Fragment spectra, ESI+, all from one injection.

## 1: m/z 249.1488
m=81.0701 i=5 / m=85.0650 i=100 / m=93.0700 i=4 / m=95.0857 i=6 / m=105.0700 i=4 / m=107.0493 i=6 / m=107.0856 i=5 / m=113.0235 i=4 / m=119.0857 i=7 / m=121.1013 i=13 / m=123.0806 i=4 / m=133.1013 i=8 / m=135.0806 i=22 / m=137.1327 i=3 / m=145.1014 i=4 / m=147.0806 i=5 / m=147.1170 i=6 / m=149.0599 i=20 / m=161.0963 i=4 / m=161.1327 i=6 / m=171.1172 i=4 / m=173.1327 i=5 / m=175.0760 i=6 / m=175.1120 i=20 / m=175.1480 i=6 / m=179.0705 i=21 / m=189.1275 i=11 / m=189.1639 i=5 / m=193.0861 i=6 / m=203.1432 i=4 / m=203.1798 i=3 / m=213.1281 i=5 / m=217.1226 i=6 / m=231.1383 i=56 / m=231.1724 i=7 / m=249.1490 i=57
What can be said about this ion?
Likely formula C15H20O3 ([M+H]+, ion C15H21O3+). Confidence 0.90. Retention time: 9.8 min.
Assigned peaks: 249.1490: precursor; 231.1383: C15H19O2+ (loss of H2O); 217.1226: C14H17O2+ (loss of CH4O); 213.1281: C15H17O+ (loss of 2 H2O); 203.1432: C14H19O+ (loss of CH2O2); 193.0861: C11H13O3+ (loss of C4H8); 189.1275: C13H17O+ (loss of C2H4O2); 179.0705: C10H11O3+ (loss of C5H10); 175.1480: C13H19+ (loss of C2H2O3); 175.1120: C12H15O+ (loss of C3H6O2); 175.0760: C11H11O2+ (loss of C4H10O); 173.1327: C13H17+ (loss of C2H4O3); 161.1327: C12H17+ (loss of C3H4O3); 149.0599: C9H9O2+ (loss of C6H12O); 147.1170: C11H15+ (loss of C4H6O3); 147.0806: C10H11O+ (loss of C5H10O2); 135.0806: C9H11O+ (loss of C6H10O2); 133.1013: C10H13+ (loss of C5H8O3); 121.1013: C9H13+ (loss of C6H8O3); 119.0857: C9H11+ (loss of C6H10O3); 113.0235: C5H5O3+ (loss of C10H16); 107.0856: C8H11+ (loss of C7H10O3); 107.0493: C7H7O+ (loss of C8H14O2); 105.0700: C8H9+ (loss of C7H12O3); 95.0857: C7H11+ (loss of C8H10O3); 85.0650: C5H9O+ (loss of C10H12O2); 81.0701: C6H9+ (loss of C9H12O3)

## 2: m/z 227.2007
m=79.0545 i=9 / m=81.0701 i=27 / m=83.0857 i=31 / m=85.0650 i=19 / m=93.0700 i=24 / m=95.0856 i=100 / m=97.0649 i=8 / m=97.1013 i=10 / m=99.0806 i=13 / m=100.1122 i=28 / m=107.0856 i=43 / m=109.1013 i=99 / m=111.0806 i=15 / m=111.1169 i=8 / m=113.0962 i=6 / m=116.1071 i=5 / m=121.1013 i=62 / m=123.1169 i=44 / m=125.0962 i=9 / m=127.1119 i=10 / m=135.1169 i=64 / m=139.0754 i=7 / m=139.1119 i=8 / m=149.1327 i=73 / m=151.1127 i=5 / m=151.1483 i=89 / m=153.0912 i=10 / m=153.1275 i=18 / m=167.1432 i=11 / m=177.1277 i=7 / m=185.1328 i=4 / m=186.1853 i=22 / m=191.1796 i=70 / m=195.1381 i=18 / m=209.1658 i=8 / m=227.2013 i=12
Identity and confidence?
Ion formula C14H27O2+; adduct and structure open. Confidence 1.00. Retention time: 9.8 min.
Assigned peaks: 227.2013: precursor; 191.1796: C14H23+ (loss of 2 H2O); 167.1432: C11H19O+ (loss of C3H8O); 153.1275: C10H17O+ (loss of C4H10O); 151.1483: C11H19+ (loss of C3H8O2); 149.1327: C11H17+ (loss of C3H10O2); 139.1119: C9H15O+ (loss of C5H12O); 127.1119: C8H15O+ (loss of C6H12O); 125.0962: C8H13O+ (loss of C6H14O); 123.1169: C9H15+ (loss of C5H12O2); 121.1013: C9H13+ (loss of C5H14O2); 113.0962: C7H13O+ (loss of C7H14O); 111.1169: C8H15+ (loss of C6H12O2); 111.0806: C7H11O+ (loss of C7H16O); 109.1013: C8H13+ (loss of C6H14O2); 107.0856: C8H11+ (loss of C6H16O2); 99.0806: C6H11O+ (loss of C8H16O); 97.1013: C7H13+ (loss of C7H14O2); 97.0649: C6H9O+ (loss of C8H18O); 95.0856: C7H11+ (loss of C7H16O2); 93.0700: C7H9+ (loss of C7H18O2); 85.0650: C5H9O+ (loss of C9H18O); 83.0857: C6H11+ (loss of C8H16O2); 81.0701: C6H9+ (loss of C8H18O2); 79.0545: C6H7+ (loss of C8H20O2)

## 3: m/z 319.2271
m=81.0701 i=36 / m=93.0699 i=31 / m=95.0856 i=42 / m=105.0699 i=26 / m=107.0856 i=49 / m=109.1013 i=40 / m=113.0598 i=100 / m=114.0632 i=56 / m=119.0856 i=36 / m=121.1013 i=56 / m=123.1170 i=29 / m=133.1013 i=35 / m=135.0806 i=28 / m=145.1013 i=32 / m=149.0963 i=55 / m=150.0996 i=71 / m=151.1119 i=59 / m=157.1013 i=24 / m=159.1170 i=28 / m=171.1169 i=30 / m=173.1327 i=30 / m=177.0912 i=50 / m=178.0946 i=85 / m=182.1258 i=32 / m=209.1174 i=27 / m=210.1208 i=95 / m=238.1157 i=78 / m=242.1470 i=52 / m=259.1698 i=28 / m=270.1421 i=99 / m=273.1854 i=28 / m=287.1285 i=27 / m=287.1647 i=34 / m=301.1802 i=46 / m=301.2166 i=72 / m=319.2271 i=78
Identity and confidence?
Ion formula C20H31O3+; adduct and structure open. Confidence 0.91. Retention time: 9.6 min.
Assigned peaks: 319.2271: precursor; 301.2166: C20H29O2+ (loss of H2O); 273.1854: C18H25O2+ (loss of C2H6O); 259.1698: C17H23O2+ (loss of C3H8O); 209.1174: C12H17O3+ (loss of C8H14); 177.0912: C11H13O2+ (loss of C9H18O); 173.1327: C13H17+ (loss of C7H14O3); 171.1169: C13H15+ (loss of C7H16O3); 159.1170: C12H15+ (loss of C8H16O3); 157.1013: C12H13+ (loss of C8H18O3); 151.1119: C10H15O+ (loss of C10H16O2); 149.0963: C10H13O+ (loss of C10H18O2); 145.1013: C11H13+ (loss of C9H18O3); 135.0806: C9H11O+ (loss of C11H20O2); 133.1013: C10H13+ (loss of C10H18O3); 123.1170: C9H15+ (loss of C11H16O3); 121.1013: C9H13+ (loss of C11H18O3); 119.0856: C9H11+; 113.0598: C6H9O2+; 109.1013: C8H13+; 107.0856: C8H11+; 105.0699: C8H9+; 95.0856: C7H11+; 93.0699: C7H9+; 81.0701: C6H9+

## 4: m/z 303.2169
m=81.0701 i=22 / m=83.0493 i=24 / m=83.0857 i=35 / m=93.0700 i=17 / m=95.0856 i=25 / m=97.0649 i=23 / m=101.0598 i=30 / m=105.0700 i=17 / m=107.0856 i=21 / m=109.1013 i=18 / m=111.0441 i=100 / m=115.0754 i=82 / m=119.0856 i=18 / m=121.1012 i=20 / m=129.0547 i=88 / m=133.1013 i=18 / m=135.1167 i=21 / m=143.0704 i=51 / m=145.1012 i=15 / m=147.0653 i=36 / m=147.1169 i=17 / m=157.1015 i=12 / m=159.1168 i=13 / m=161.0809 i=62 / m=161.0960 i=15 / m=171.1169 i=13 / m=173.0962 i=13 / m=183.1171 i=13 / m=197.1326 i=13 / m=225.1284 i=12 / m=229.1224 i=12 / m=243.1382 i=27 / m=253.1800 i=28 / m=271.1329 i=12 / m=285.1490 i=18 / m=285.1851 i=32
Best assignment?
Likely formula C16H30O5 ([M+H]+, ion C16H31O5+). Confidence 0.97. Retention time: 9.6 min.
Assigned peaks: 253.1800: C15H25O3+ (loss of CH6O2); 171.1169: C13H15+ (loss of C3H16O5); 161.0960: C11H13O+ (loss of C5H18O4); 161.0809: C7H13O4+ (loss of C9H18O); 159.1168: C12H15+ (loss of C4H16O5); 157.1015: C12H13+ (loss of C4H18O5); 147.1169: C11H15+ (loss of C5H16O5); 147.0653: C6H11O4+ (loss of C10H20O); 145.1012: C11H13+ (loss of C5H18O5); 143.0704: C7H11O3+ (loss of C9H20O2); 135.1167: C10H15+ (loss of C6H16O5); 133.1013: C10H13+ (loss of C6H18O5); 129.0547: C6H9O3+ (loss of C10H22O2); 121.1012: C9H13+ (loss of C7H18O5); 119.0856: C9H11+ (loss of C7H20O5); 115.0754: C6H11O2+ (loss of C10H20O3); 111.0441: C6H7O2+ (loss of C10H24O3); 109.1013: C8H13+ (loss of C8H18O5); 107.0856: C8H11+ (loss of C8H20O5); 105.0700: C8H9+ (loss of C8H22O5); 101.0598: C5H9O2+; 97.0649: C6H9O+; 95.0856: C7H11+; 93.0700: C7H9+; 83.0857: C6H11+; 83.0493: C5H7O+; 81.0701: C6H9+

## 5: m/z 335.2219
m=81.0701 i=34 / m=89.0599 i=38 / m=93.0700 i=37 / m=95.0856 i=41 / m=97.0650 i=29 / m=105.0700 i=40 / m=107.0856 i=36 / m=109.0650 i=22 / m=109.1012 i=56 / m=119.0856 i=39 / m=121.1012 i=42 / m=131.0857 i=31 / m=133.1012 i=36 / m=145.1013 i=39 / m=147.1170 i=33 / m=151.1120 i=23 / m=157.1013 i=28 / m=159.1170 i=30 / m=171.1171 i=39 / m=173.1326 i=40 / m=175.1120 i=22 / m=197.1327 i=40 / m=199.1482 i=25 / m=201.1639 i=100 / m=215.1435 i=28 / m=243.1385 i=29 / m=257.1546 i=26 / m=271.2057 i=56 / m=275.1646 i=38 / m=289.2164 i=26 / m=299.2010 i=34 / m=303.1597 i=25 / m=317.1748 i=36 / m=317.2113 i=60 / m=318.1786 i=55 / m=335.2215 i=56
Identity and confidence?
Likely formula C20H30O4 ([M+H]+, ion C20H31O4+). Confidence 0.92. Retention time: 9.6 min.
Chance of each structure for C20H30O4 [M+H]+: CC(C)C1(O)C=C2C(=O)CC3C(C)(C(=O)O)CCCC3(C)C2CC1, p=0.06; 9,13-Epidioxy-8(14)-abieten-18-oic acid, CC(C)C12C=C3CCC4C(C)(C(=O)O)CCCC4(C)C3(CC1)OO2, p=0.05; C=CC1(C)CC(O)C2(CCC3C(C)(C(=O)O)CCCC3(C)C2=O)C1, p=0.04; CC(C)C12OC1CC1=C(CCC3C(C)(C(=O)O)CCCC13C)C2O, p=0.03; something else, p=0.82
Assigned peaks: 335.2215: precursor; 317.2113: C20H29O3+ (loss of H2O); 299.2010: C20H27O2+ (loss of 2 H2O); 289.2164: C19H29O2+ (loss of CH2O2); 275.1646: C17H23O3+ (loss of C3H8O); 271.2057: C19H27O+ (loss of CH2O2 + H2O); 257.1546: C17H21O2+ (loss of C3H10O2); 215.1435: C15H19O+ (loss of C5H12O3); 201.1639: C15H21+ (loss of C5H10O4); 199.1482: C15H19+ (loss of C5H12O4); 175.1120: C12H15O+ (loss of C8H16O3); 173.1326: C13H17+ (loss of C7H14O4); 171.1171: C13H15+ (loss of C7H16O4); 159.1170: C12H15+ (loss of C8H16O4); 157.1013: C12H13+ (loss of C8H18O4); 151.1120: C10H15O+ (loss of C10H16O3); 147.1170: C11H15+ (loss of C9H16O4); 145.1013: C11H13+ (loss of C9H18O4); 133.1012: C10H13+; 131.0857: C10H11+; 121.1012: C9H13+; 119.0856: C9H11+; 109.1012: C8H13+; 109.0650: C7H9O+; 107.0856: C8H11+; 105.0700: C8H9+; 97.0650: C6H9O+; 95.0856: C7H11+; 93.0700: C7H9+; 81.0701: C6H9+

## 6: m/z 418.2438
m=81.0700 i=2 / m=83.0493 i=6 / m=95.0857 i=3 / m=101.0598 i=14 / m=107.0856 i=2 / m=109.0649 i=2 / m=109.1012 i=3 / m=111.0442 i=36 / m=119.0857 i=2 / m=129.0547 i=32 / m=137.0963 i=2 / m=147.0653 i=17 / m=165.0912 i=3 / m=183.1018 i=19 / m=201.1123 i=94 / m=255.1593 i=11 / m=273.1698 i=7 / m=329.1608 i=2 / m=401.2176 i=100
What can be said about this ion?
Ion formula C20H36NO8+; adduct and structure open. Confidence 1.00. Retention time: 9.8 min.
Assigned peaks: 401.2176: C20H33O8+ (loss of NH3); 273.1698: C14H25O5+ (loss of C6H11NO3); 255.1593: C14H23O4+ (loss of C6H13NO4); 201.1123: C10H17O4+; 183.1018: C10H15O3+; 147.0653: C6H11O4+; 129.0547: C6H9O3+; 111.0442: C6H7O2+; 101.0598: C5H9O2+; 83.0493: C5H7O+

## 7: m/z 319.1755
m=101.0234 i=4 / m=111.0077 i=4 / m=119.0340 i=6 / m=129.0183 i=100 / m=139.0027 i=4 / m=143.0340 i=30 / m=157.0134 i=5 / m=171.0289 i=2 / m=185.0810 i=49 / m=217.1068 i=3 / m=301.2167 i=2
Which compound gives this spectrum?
Likely formula C15H26O7 ([M+H]+, ion C15H27O7+). Class: Carboxylic acids and derivatives. Confidence 1.00. Retention time: 9.9 min.
Chance of each structure for C15H26O7 [M+H]+: CCCCOC(=O)CC(O)(CC(=O)OCCCC)C(=O)OC (in silico), p=0.12; CCCCOC(=O)CC(O)(CC(=O)OC)C(=O)OCCCC (in silico), p=0.07; CCCCOC(CC(=O)OC)(CC(=O)OCCC)C(=O)OC, p=0.03; something else, p=0.78
Assigned peaks: 185.0810: C9H13O4+ (loss of C6H14O3); 157.0134: C6H5O5+ (loss of C9H22O2); 143.0340: C6H7O4+ (loss of C9H20O3); 129.0183: C5H5O4+ (loss of C10H22O3); 119.0340: C4H7O4+

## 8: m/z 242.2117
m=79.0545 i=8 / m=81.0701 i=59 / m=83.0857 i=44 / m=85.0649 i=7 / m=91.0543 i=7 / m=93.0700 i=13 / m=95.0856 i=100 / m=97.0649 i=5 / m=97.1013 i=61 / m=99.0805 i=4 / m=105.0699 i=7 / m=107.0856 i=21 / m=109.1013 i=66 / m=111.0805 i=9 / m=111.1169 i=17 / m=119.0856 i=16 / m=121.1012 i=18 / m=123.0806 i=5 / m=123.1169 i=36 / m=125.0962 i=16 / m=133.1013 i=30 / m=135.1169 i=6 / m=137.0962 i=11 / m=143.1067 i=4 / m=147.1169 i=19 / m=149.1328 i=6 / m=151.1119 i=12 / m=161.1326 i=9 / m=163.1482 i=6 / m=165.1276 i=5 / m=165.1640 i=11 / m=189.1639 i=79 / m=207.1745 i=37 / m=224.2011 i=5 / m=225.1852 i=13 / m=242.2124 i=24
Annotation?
Ion formula C14H28NO2+; adduct and structure open. Confidence 1.00. Retention time: 9.9 min.
Assigned peaks: 242.2124: precursor; 225.1852: C14H25O2+ (loss of NH3); 224.2011: C14H26NO+ (loss of H2O); 207.1745: C14H23O+ (loss of H2O + NH3); 189.1639: C14H21+ (loss of 2 H2O + NH3); 165.1640: C12H21+ (loss of C2H7NO2); 165.1276: C11H17O+ (loss of C3H11NO); 163.1482: C12H19+ (loss of C2H9NO2); 161.1326: C12H17+ (loss of C2H11NO2); 149.1328: C11H17+ (loss of C3H11NO2); 147.1169: C11H15+ (loss of C3H13NO2); 143.1067: C8H15O2+ (loss of C6H13N); 133.1013: C10H13+ (loss of C4H15NO2); 125.0962: C8H13O+ (loss of C6H15NO); 123.1169: C9H15+ (loss of C5H13NO2); 123.0806: C8H11O+ (loss of C6H17NO); 121.1012: C9H13+ (loss of C5H15NO2); 119.0856: C9H11+ (loss of C5H17NO2); 111.1169: C8H15+ (loss of C6H13NO2); 111.0805: C7H11O+ (loss of C7H17NO); 109.1013: C8H13+ (loss of C6H15NO2); 107.0856: C8H11+ (loss of C6H17NO2); 105.0699: C8H9+ (loss of C6H19NO2); 99.0805: C6H11O+ (loss of C8H17NO); 97.1013: C7H13+ (loss of C7H15NO2); 97.0649: C6H9O+ (loss of C8H19NO); 95.0856: C7H11+ (loss of C7H17NO2); 93.0700: C7H9+ (loss of C7H19NO2); 91.0543: C7H7+ (loss of C7H21NO2); 85.0649: C5H9O+ (loss of C9H19NO); 83.0857: C6H11+ (loss of C8H17NO2); 81.0701: C6H9+ (loss of C8H19NO2); 79.0545: C6H7+ (loss of C8H21NO2)

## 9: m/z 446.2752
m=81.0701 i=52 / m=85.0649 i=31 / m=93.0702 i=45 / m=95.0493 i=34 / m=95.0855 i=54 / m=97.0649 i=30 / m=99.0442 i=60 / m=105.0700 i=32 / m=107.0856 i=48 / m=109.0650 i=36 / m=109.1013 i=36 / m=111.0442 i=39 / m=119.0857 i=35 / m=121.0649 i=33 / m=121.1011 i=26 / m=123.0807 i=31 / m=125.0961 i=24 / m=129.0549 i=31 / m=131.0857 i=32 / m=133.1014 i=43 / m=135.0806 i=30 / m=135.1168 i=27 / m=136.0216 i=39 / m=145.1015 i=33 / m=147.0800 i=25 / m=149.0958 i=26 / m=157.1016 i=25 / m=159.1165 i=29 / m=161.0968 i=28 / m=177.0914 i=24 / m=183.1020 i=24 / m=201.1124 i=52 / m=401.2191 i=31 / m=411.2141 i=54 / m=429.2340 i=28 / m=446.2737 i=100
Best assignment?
Likely formula C22H36O8 ([M+NH4]+, ion C22H40NO8+). Confidence 0.95. Retention time: 9.6 min.
Assigned peaks: 446.2737: precursor; 201.1124: C10H17O4+; 183.1020: C10H15O3+; 177.0914: C11H13O2+; 161.0968: C11H13O+; 159.1165: C12H15+; 157.1016: C12H13+; 149.0958: C10H13O+; 147.0800: C10H11O+; 145.1015: C11H13+; 135.1168: C10H15+; 135.0806: C9H11O+; 133.1014: C10H13+; 131.0857: C10H11+; 129.0549: C6H9O3+; 125.0961: C8H13O+; 123.0807: C8H11O+; 121.1011: C9H13+; 121.0649: C8H9O+; 119.0857: C9H11+; 111.0442: C6H7O2+; 109.1013: C8H13+; 109.0650: C7H9O+; 107.0856: C8H11+; 105.0700: C8H9+; 99.0442: C5H7O2+; 97.0649: C6H9O+; 95.0855: C7H11+; 95.0493: C6H7O+; 93.0702: C7H9+; 85.0649: C5H9O+; 81.0701: C6H9+

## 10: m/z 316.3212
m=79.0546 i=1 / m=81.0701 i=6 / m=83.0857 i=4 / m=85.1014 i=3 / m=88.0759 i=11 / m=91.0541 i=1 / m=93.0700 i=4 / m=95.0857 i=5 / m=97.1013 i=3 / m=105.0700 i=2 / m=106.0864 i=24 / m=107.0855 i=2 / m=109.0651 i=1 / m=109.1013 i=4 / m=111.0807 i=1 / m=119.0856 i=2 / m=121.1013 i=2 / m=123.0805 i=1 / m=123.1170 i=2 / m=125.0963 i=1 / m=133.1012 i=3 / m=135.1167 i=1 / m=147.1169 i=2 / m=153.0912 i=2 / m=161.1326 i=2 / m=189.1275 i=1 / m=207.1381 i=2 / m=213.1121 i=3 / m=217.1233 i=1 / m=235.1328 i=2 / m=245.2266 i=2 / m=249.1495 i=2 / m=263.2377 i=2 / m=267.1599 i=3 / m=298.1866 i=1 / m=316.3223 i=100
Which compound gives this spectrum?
Ion formula C19H42NO2+; adduct and structure open. Confidence 0.91. Retention time: 9.6 min.
Assigned peaks: 316.3223: precursor; 135.1167: C10H15+ (loss of C9H27NO2); 125.0963: C8H13O+ (loss of C11H29NO); 123.1170: C9H15+ (loss of C10H27NO2); 121.1013: C9H13+ (loss of C10H29NO2); 111.0807: C7H11O+; 109.1013: C8H13+; 107.0855: C8H11+; 97.1013: C7H13+; 95.0857: C7H11+; 93.0700: C7H9+; 85.1014: C6H13+; 83.0857: C6H11+; 81.0701: C6H9+; 79.0546: C6H7+

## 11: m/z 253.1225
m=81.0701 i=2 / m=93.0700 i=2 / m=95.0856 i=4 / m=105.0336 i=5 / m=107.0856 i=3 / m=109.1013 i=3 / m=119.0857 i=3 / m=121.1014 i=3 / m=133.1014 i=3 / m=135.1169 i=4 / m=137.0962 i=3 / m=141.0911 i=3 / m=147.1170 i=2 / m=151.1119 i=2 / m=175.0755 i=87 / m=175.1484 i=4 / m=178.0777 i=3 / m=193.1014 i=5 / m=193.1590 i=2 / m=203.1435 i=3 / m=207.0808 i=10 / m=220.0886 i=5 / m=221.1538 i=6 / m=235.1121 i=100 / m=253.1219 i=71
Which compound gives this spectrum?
Likely formula C17H16O2 ([M+H]+, ion C17H17O2+). Confidence 0.97. Retention time: 9.9 min.
Assigned peaks: 253.1219: precursor; 235.1121: C17H15O+ (loss of H2O); 207.0808: C15H11O+ (loss of C2H6O); 193.1014: C15H13+ (loss of C2H4O2); 175.0755: C11H11O2+ (loss of C6H6); 105.0336: C7H5O+ (loss of C10H12O)

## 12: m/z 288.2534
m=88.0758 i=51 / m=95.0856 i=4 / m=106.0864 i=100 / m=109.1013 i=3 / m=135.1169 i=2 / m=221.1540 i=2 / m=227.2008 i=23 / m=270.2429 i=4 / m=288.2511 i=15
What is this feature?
Level 2: Lauryl diethanolamide | C16H33NO3 | [M+H]+ | C(CCCCCCCC)CCC(=O)N(CCO)CCO Branching and double-bond position are not determined by this spectrum. Retention time: 9.8 min.
Assigned peaks: 288.2511: precursor; 270.2429: C16H32NO2+ (loss of H2O); 227.2008: C14H27O2+ (loss of C2H7NO); 109.1013: C8H13+ (loss of C8H21NO3); 106.0864: C4H12NO2+ (loss of C12H22O); 95.0856: C7H11+ (loss of C9H23NO3); 88.0758: C4H10NO+

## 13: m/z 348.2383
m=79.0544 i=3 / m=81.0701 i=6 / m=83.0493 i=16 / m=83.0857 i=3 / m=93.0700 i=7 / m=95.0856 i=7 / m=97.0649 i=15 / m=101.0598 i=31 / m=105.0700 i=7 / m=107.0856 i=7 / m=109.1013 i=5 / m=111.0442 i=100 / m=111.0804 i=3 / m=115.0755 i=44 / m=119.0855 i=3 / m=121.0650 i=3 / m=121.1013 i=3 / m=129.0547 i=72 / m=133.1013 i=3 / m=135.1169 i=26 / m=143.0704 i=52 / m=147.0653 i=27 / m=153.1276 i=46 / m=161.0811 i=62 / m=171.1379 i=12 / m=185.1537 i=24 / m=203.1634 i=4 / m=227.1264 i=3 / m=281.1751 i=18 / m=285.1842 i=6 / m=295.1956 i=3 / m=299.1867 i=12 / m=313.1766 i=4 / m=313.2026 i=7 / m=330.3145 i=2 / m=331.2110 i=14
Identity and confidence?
Likely formula C17H30O6 ([M+NH4]+, ion C17H34NO6+). Class: Fatty Acyls. Confidence 1.00. Retention time: 9.8 min.
Assigned peaks: 331.2110: C17H31O6+ (loss of NH3); 281.1751: C16H25O4+ (loss of CH9NO2); 185.1537: C11H21O2+ (loss of C6H13NO4); 171.1379: C10H19O2+ (loss of C7H15NO4); 161.0811: C7H13O4+ (loss of C10H21NO2); 153.1276: C10H17O+ (loss of C7H17NO5); 147.0653: C6H11O4+; 143.0704: C7H11O3+; 135.1169: C10H15+; 129.0547: C6H9O3+; 115.0755: C6H11O2+; 111.0442: C6H7O2+; 109.1013: C8H13+; 107.0856: C8H11+; 105.0700: C8H9+; 101.0598: C5H9O2+; 97.0649: C6H9O+; 95.0856: C7H11+; 93.0700: C7H9+; 83.0493: C5H7O+; 81.0701: C6H9+

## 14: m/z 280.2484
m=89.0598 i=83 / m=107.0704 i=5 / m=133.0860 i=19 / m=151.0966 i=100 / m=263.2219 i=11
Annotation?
Likely formula C14H30O4 ([M+NH4]+, ion C14H34NO4+). Class: Organooxygen compounds. Confidence 0.99. Retention time: 9.6 min.
Chance of each structure for C14H30O4 [M+NH4]+: 2-[2-(2-octoxyethoxy)ethoxy]ethanol, CCCCCCCCOCCOCCOCCO, p=0.43; something else, p=0.57
Assigned peaks: 263.2219: C14H31O4+ (loss of NH3); 151.0966: C6H15O4+ (loss of C8H19N); 107.0704: C4H11O3+ (loss of C10H23NO)

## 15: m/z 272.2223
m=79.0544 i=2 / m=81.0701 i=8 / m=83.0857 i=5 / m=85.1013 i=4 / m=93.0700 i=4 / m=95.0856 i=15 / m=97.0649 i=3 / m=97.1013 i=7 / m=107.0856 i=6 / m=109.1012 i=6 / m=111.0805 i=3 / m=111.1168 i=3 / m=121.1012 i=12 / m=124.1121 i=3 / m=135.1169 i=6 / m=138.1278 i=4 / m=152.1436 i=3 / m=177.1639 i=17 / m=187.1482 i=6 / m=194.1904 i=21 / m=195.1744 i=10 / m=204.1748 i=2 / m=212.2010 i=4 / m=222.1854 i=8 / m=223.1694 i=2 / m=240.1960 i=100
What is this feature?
Ion formula C15H30NO3+; adduct and structure open. Confidence 1.00. Retention time: 9.7 min.
Assigned peaks: 240.1960: C14H26NO2+ (loss of CH4O); 222.1854: C14H24NO+ (loss of CH6O2); 212.2010: C13H26NO+ (loss of C2H4O2); 195.1744: C13H23O+ (loss of C2H7NO2); 194.1904: C13H24N+ (loss of C2H6O3); 187.1482: C14H19+ (loss of CH11NO3); 177.1639: C13H21+ (loss of C2H9NO3); 138.1278: C9H16N+ (loss of C6H14O3); 135.1169: C10H15+ (loss of C5H15NO3); 121.1012: C9H13+ (loss of C6H17NO3); 109.1012: C8H13+ (loss of C7H17NO3); 107.0856: C8H11+ (loss of C7H19NO3); 97.1013: C7H13+ (loss of C8H17NO3); 95.0856: C7H11+ (loss of C8H19NO3); 83.0857: C6H11+ (loss of C9H19NO3); 81.0701: C6H9+ (loss of C9H21NO3)

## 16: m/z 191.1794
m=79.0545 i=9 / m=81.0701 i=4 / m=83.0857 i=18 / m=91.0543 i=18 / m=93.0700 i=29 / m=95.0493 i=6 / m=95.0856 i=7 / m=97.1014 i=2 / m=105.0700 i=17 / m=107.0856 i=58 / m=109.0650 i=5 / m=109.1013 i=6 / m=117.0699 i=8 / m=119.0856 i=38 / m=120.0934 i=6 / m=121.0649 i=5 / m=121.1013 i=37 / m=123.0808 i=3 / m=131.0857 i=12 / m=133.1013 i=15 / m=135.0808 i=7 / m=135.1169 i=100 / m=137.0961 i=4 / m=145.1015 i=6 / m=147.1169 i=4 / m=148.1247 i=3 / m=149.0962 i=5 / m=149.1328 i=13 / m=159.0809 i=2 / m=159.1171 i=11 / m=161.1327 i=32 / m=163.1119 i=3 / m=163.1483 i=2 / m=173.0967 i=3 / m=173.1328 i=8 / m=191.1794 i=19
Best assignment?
Ion formula C14H23+; adduct and structure open. May be an in-source fragment. Confidence 1.00. Retention time: 9.7 min.
Assigned peaks: 191.1794: precursor; 161.1327: C12H17+ (loss of C2H6); 149.1328: C11H17+ (loss of C3H6); 135.1169: C10H15+ (loss of C4H8); 133.1013: C10H13+ (loss of C4H10); 121.1013: C9H13+ (loss of C5H10); 119.0856: C9H11+ (loss of C5H12); 109.1013: C8H13+ (loss of C6H10); 107.0856: C8H11+ (loss of C6H12); 105.0700: C8H9+ (loss of C6H14); 95.0856: C7H11+ (loss of C7H12); 93.0700: C7H9+ (loss of C7H14); 91.0543: C7H7+ (loss of C7H16); 83.0857: C6H11+ (loss of C8H12); 81.0701: C6H9+ (loss of C8H14); 79.0545: C6H7+ (loss of C8H16)

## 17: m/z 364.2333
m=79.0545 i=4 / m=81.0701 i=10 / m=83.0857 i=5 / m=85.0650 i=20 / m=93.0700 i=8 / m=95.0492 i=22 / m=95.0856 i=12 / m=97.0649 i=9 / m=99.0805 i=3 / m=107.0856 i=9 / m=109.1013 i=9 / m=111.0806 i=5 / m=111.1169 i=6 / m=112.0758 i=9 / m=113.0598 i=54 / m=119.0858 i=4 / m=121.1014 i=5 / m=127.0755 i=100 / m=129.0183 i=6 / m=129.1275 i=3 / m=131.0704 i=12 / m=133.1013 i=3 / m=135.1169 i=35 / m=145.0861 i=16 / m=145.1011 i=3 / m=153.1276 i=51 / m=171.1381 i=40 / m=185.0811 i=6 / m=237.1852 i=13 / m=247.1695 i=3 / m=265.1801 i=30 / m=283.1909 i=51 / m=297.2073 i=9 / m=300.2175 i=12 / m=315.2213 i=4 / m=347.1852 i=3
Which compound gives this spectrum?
Ion formula C17H34NO7+; adduct and structure open. Confidence 0.99. Retention time: 9.9 min.
Assigned peaks: 300.2175: C16H30NO4+ (loss of CH2O2 + H2O); 283.1909: C16H27O4+ (loss of CH7NO3); 265.1801: C16H25O3+ (loss of CH9NO4); 237.1852: C15H25O2+ (loss of C2H9NO5); 185.0811: C9H13O4+ (loss of C8H21NO3); 171.1381: C10H19O2+ (loss of C7H15NO5); 153.1276: C10H17O+; 145.0861: C7H13O3+; 135.1169: C10H15+; 131.0704: C6H11O3+; 129.0183: C5H5O4+; 127.0755: C7H11O2+; 121.1014: C9H13+; 113.0598: C6H9O2+; 111.1169: C8H15+; 111.0806: C7H11O+; 109.1013: C8H13+; 107.0856: C8H11+; 97.0649: C6H9O+; 95.0856: C7H11+; 95.0492: C6H7O+; 93.0700: C7H9+; 85.0650: C5H9O+; 83.0857: C6H11+; 81.0701: C6H9+

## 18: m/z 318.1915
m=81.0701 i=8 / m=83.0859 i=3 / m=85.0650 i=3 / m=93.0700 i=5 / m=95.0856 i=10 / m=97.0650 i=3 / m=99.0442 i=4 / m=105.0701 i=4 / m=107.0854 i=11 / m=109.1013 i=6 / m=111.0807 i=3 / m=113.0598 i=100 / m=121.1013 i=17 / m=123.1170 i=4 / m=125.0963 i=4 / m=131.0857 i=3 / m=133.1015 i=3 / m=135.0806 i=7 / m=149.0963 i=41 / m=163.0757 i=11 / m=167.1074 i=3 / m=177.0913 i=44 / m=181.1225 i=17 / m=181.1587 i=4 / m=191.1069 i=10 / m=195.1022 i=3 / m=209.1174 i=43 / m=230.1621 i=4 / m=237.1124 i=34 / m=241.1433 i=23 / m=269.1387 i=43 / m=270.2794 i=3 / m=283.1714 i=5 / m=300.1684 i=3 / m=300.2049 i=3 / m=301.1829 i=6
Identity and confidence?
Likely formula C15H24O6 ([M+NH4]+, ion C15H28NO6+). Confidence 0.97. Retention time: 9.6 min.
Assigned peaks: 269.1387: C14H21O5+ (loss of CH7NO); 241.1433: C13H21O4+ (loss of C2H7NO2); 237.1124: C13H17O4+ (loss of C2H11NO2); 209.1174: C12H17O3+ (loss of C3H11NO3); 191.1069: C12H15O2+ (loss of C3H13NO4); 181.1587: C12H21O+ (loss of C3H7NO5); 181.1225: C11H17O2+ (loss of C4H11NO4); 163.0757: C10H11O2+ (loss of C5H17NO4); 149.0963: C10H13O+ (loss of C5H15NO5); 135.0806: C9H11O+ (loss of C6H17NO5); 121.1013: C9H13+ (loss of C6H15NO6); 113.0598: C6H9O2+; 109.1013: C8H13+; 107.0854: C8H11+; 99.0442: C5H7O2+; 95.0856: C7H11+; 93.0700: C7H9+; 81.0701: C6H9+

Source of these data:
Source given for the study: environmental samples
Acquired on: Q Exactive
Study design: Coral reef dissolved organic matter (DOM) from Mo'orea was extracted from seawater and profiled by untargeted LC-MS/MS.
Method: Q Exactive LC-MS/MS, PPL extract
Material: seawater DOM (PPL extract)
Setting: coral reef, Mo'orea
Data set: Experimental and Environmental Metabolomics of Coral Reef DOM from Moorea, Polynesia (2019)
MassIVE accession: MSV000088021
